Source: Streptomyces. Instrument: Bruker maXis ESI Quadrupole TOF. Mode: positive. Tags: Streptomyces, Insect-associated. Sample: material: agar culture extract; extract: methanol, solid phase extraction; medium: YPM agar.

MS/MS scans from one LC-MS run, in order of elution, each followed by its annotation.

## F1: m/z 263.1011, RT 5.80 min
VERY STRONG: 202.075
STRONG: 217.098 [C12H13N2O2+ loss of CH2O2]
MEDIUM: 173.073 [C10H9N2O+ loss of C3H6O3]	201.067 [C11H9N2O2+ loss of C2H6O2]	203.079	218.100	230.070	245.092 [C13H13N2O3+ loss of H2O]
WEAK: 162.056	174.082	186.056 [C11H8NO2+ loss of C2H7NO2]	199.089	204.083
Ion C13H15N2O4+, likely [M+H]+ of C13H14N2O4; structure open. Confidence 0.96.

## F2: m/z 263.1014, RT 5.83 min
VERY STRONG: 202.075
STRONG: 217.098 [C12H13N2O2+ loss of CH2O2]
MEDIUM: 162.056 [C9H8NO2+]	173.074	174.083	201.068 [C11H9N2O2+ loss of C2H6O2]	203.079	218.102	230.069	245.093 [C13H13N2O3+ loss of H2O]
WEAK: 145.078	149.049	159.070	160.076 [C10H10NO+]	186.057 [C11H8NO2+ loss of C2H7NO2]	199.090	231.076
Ion C13H15N2O4+, likely [M+H]+ of C13H14N2O4; structure open. Confidence 0.96.

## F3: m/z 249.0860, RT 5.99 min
VERY STRONG: 203.083 [C11H11N2O2+ loss of CH2O2]
MEDIUM: 150.057 [C8H8NO2+ loss of C4H5NO2]	160.078 [C10H10NO+ loss of C2H3NO3]	204.084
WEAK: 146.062	161.079	162.058	185.073	186.056	189.066	205.085	213.064	231.077 [C12H11N2O3+ loss of H2O]
Ion C12H13N2O4+, likely [M+H]+ of C12H12N2O4; structure open. Confidence 0.99.

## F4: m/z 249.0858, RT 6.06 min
VERY STRONG: 203.082 [C11H11N2O2+ loss of CH2O2]
MEDIUM: 150.057 [C8H8NO2+ loss of C4H5NO2]	160.078 [C10H10NO+ loss of C2H3NO3]	185.072 [C11H9N2O+ loss of CH2O2 + H2O]	204.086	231.076 [C12H11N2O3+ loss of H2O]
WEAK: 146.062	160.042	161.081	162.056 [C9H8NO2+ loss of C3H5NO2]	189.066	213.067
Ion C12H13N2O4+, likely [M+H]+ of C12H12N2O4; structure open. Class: Diazanaphthalenes. Confidence 0.99.

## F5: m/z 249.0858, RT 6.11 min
VERY STRONG: 203.082 [C11H11N2O2+ loss of CH2O2]
MEDIUM: 150.058	160.078 [C10H10NO+ loss of C2H3NO3]	204.086
WEAK: 162.057 [C9H8NO2+ loss of C3H5NO2]	185.073	231.078 [C12H11N2O3+ loss of H2O]
Ion C12H13N2O4+, likely [M+H]+ of C12H12N2O4; structure open. Class: Diazanaphthalenes. Confidence 0.99.

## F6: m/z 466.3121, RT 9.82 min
VERY STRONG: 319.241 [C24H31+]	337.252 [C24H33O+]	412.283 [C26H38NO3+ loss of 3 H2O]
STRONG: 199.149 [C15H19+]	209.133 [C16H17+]	213.164 [C16H21+]	227.143 [C16H19O+]	338.255
MEDIUM: 158.085	159.119 [C12H15+]	161.133 [C12H17+]	185.134 [C14H17+]	187.149 [C14H19+]	198.113	211.149 [C16H19+]	223.147 [C17H19+]	225.164 [C17H21+]	227.180 [C17H23+]	228.146	229.158 [C16H21O+]	239.178 [C18H23+]	241.161 [C17H21O+]	241.195 [C18H25+]	293.226	295.241	296.207	320.245	413.285
Level 3: C26H43NO6 | [M+H]+ | glycocholic acid or isomer | CC(CCC(=O)NCC(=O)O)C1CCC2C3C(O)CC4CC(O)CCC4(C)C3CC(O)C12C. Compound class: Lipids and lipid-like molecules / Steroids and steroid derivatives.

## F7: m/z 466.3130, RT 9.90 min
VERY STRONG: 319.241 [C24H31+]	337.252 [C24H33O+]	412.284 [C26H38NO3+ loss of 3 H2O]
STRONG: 199.148 [C15H19+]	209.133 [C16H17+]	213.164 [C16H21+]	227.144 [C16H19O+]	227.179 [C17H23+]	338.256	413.286
MEDIUM: 157.103 [C12H13+]	158.083 [C7H12NO3+]	159.120	171.119 [C13H15+]	183.119 [C14H15+]	185.135	201.165 [C15H21+]	211.149 [C16H19+]	223.149 [C17H19+]	225.164 [C17H21+]	228.147	237.165 [C18H21+]	241.159 [C17H21O+]	241.196 [C18H25+]	293.224	295.206	295.241	320.245
Level 3: C26H43NO6 | [M+H]+ | glycocholic acid or isomer | CC(CCC(=O)NCC(=O)O)C1CCC2C3C(O)CC4CC(O)CCC4(C)C3CC(O)C12C
